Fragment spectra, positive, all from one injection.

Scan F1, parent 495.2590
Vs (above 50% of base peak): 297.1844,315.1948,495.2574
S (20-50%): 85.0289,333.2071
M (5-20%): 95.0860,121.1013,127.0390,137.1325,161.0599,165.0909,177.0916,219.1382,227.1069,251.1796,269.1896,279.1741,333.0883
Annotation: The ion is C26H39O9+. tR 5.0 min.
Peak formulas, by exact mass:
  495.2574 precursor
  333.2071 C20H29O4+ (loss of C6H10O5)
  315.1948 C20H27O3+ (loss of C6H12O6)
  297.1844 C20H25O2+ (loss of C6H14O7)
  269.1896 C19H25O+
  251.1796 C19H23+
  227.1069 C15H15O2+
  219.1382 C14H19O2+
  177.0916 C11H13O2+
  165.0909 C10H13O2+
  161.0599 C10H9O2+
  137.1325 C10H17+
  127.0390 C6H7O3+
  121.1013 C9H13+
  95.0860 C7H11+
  85.0289 C4H5O2+

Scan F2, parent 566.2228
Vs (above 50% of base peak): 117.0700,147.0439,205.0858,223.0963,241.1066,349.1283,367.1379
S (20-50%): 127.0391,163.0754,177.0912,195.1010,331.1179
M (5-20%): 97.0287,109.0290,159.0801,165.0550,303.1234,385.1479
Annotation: Ion C27H36NO12+, likely [M+NH4]+ of C27H32O12; structure open. tR 5.1 min.
Peak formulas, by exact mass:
  385.1479 C18H25O9+ (loss of C9H11NO3)
  367.1379 C18H23O8+ (loss of C9H13NO4)
  349.1283 C18H21O7+
  331.1179 C18H19O6+
  303.1234 C17H19O5+
  241.1066 C12H17O5+
  223.0963 C12H15O4+
  205.0858 C12H13O3+
  195.1010 C11H15O3+
  177.0912 C11H13O2+
  165.0550 C9H9O3+
  163.0754 C10H11O2+
  159.0801 C11H11O+
  147.0439 C9H7O2+
  127.0391 C6H7O3+
  117.0700 C9H9+
  109.0290 C6H5O2+
  97.0287 C5H5O2+

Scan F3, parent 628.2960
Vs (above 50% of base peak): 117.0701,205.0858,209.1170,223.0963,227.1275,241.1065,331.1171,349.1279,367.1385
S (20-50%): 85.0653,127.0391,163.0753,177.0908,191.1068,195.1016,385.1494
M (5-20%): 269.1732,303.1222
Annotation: Ion C30H46NO13+, likely [M+NH4]+ of C30H42O13; structure open. tR 5.1 min.
Peak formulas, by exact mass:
  385.1494 C18H25O9+
  367.1385 C18H23O8+
  349.1279 C18H21O7+
  331.1171 C18H19O6+
  303.1222 C17H19O5+
  269.1732 C15H25O4+
  241.1065 C12H17O5+
  227.1275 C12H19O4+
  223.0963 C12H15O4+
  209.1170 C12H17O3+
  205.0858 C12H13O3+
  195.1016 C11H15O3+
  191.1068 C12H15O2+
  177.0908 C11H13O2+
  163.0753 C10H11O2+
  127.0391 C6H7O3+
  117.0701 C9H9+
  85.0653 C5H9O+

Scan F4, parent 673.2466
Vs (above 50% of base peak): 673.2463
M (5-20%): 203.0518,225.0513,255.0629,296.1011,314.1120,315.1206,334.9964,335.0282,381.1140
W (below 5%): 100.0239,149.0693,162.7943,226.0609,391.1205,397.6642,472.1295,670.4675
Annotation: Ion C32H42NaO14+, likely [M+Na]+ of C32H42O14; structure open. tR 5.1 min.
Peak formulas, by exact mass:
  673.2463 precursor
  391.1205 C14H24NaO11+
  381.1140 C16H22NaO9+
  315.1206 C16H20NaO5+
  314.1120 C16H19NaO5+•
  296.1011 C16H17NaO4+•
  255.0629 C13H12NaO4+
  226.0609 C12H11NaO3+•
  225.0513 C12H10NaO3+
  203.0518 C6H12NaO6+

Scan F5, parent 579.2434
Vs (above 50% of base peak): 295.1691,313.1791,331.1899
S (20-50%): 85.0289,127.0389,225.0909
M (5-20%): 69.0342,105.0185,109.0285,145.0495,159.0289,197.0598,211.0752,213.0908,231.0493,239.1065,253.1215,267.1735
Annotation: Ion C29H39O12+, likely [M+H]+ of C29H38O12; structure open. Class: Prenol lipids. tR 5.1 min.
Peak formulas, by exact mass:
  331.1899 C20H27O4+
  313.1791 C20H25O3+
  295.1691 C20H23O2+
  267.1735 C19H23O+
  253.1215 C17H17O2+
  239.1065 C16H15O2+
  231.0493 C9H11O7+
  225.0909 C15H13O2+
  213.0908 C14H13O2+
  211.0752 C14H11O2+
  197.0598 C13H9O2+
  159.0289 C6H7O5+
  145.0495 C6H9O4+
  127.0389 C6H7O3+
  109.0285 C6H5O2+
  105.0185 C3H5O4+
  85.0289 C4H5O2+
  69.0342 C4H5O+

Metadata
Source: Satureja montana
Mass spectrometer: Orbitrap Fusion
Study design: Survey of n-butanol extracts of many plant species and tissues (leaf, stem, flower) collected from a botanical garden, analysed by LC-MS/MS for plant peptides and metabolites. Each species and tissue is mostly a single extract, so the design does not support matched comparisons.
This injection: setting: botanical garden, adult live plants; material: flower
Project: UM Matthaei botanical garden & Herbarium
